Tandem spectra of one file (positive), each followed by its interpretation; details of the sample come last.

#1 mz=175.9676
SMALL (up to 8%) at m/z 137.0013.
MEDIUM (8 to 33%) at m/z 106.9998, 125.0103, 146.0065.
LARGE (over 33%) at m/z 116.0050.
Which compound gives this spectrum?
No confident match or formula. Retention time: 249 s.

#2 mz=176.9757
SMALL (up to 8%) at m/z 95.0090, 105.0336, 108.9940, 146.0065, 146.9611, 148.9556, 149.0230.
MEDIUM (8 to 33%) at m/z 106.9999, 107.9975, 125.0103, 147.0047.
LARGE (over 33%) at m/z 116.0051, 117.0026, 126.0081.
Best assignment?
No annotation. Retention time: 247 s.

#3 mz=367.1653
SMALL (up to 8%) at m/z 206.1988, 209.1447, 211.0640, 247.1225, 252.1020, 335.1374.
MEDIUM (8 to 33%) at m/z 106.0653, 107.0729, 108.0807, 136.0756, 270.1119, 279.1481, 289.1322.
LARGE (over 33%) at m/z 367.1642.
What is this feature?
C21H23N2O4+; most likely C21H22N2O4 as [M+H]+. No structure assigned. Likely class: Corynanthean-type alkaloids. Retention time: 249 s.
Possible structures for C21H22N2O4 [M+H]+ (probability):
  picralinal, CC=C1CN2C3CC45c6ccccc6NC4(O3)C2CC1C5(C=O)C(=O)OC, p=0.11
  other, p=0.89
Peaks:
  106.0653: C7H8N+
  108.0807: C7H10N+
  136.0756: C8H10NO+
  247.1225: C17H15N2+
  252.1020: C16H14NO2+
  270.1119: C16H16NO3+
  279.1481: C18H19N2O+
  289.1322: C19H17N2O+
  335.1374: C20H19N2O3+
  367.1642: C21H23N2O4+ (precursor)

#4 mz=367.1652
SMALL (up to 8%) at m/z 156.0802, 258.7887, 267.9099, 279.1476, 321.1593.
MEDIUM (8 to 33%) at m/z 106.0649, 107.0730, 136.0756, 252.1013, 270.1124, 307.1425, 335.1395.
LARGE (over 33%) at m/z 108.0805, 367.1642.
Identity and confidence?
C21H23N2O4+; most likely C21H22N2O4 as [M+H]+. No structure assigned. Likely class: Corynanthean-type alkaloids. Retention time: 246 s.
Possible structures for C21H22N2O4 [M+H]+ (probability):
  picralinal, CC=C1CN2C3CC45c6ccccc6NC4(O3)C2CC1C5(C=O)C(=O)OC, p=0.11
  other, p=0.89
Peaks:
  106.0649: C7H8N+
  108.0805: C7H10N+
  136.0756: C8H10NO+
  156.0802: C11H10N+
  252.1013: C16H14NO2+
  270.1124: C16H16NO3+
  279.1476: C18H19N2O+
  307.1425: C19H19N2O2+
  321.1593: C20H21N2O2+
  335.1395: C20H19N2O3+
  367.1642: C21H23N2O4+ (precursor)

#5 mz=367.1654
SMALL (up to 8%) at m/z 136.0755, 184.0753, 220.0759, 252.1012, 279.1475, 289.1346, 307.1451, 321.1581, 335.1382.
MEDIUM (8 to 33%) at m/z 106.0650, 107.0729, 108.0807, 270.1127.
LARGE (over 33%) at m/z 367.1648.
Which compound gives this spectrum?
C21H23N2O4+; most likely C21H22N2O4 as [M+H]+. No structure assigned. Likely class: Corynanthean-type alkaloids. Retention time: 244 s.
Possible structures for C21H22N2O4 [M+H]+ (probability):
  picralinal, CC=C1CN2C3CC45c6ccccc6NC4(O3)C2CC1C5(C=O)C(=O)OC, p=0.11
  other, p=0.89
Peaks:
  106.0650: C7H8N+
  108.0807: C7H10N+
  136.0755: C8H10NO+
  184.0753: C12H10NO+
  220.0759: C15H10NO+
  252.1012: C16H14NO2+
  270.1127: C16H16NO3+
  279.1475: C18H19N2O+
  289.1346: C19H17N2O+
  307.1451: C19H19N2O2+
  321.1581: C20H21N2O2+
  335.1382: C20H19N2O3+
  367.1648: C21H23N2O4+ (precursor)

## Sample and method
Acquired on: LTQ Orbitrap
Preparation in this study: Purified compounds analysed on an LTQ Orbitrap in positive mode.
Run details: run type: standard; method: LTQ Orbitrap, positive mode; material: purified plant natural compounds
Data set: MSMS-Chooser-[PF077-STDS-01]
Tags: Natural Products, Plant isolated compounds
MassIVE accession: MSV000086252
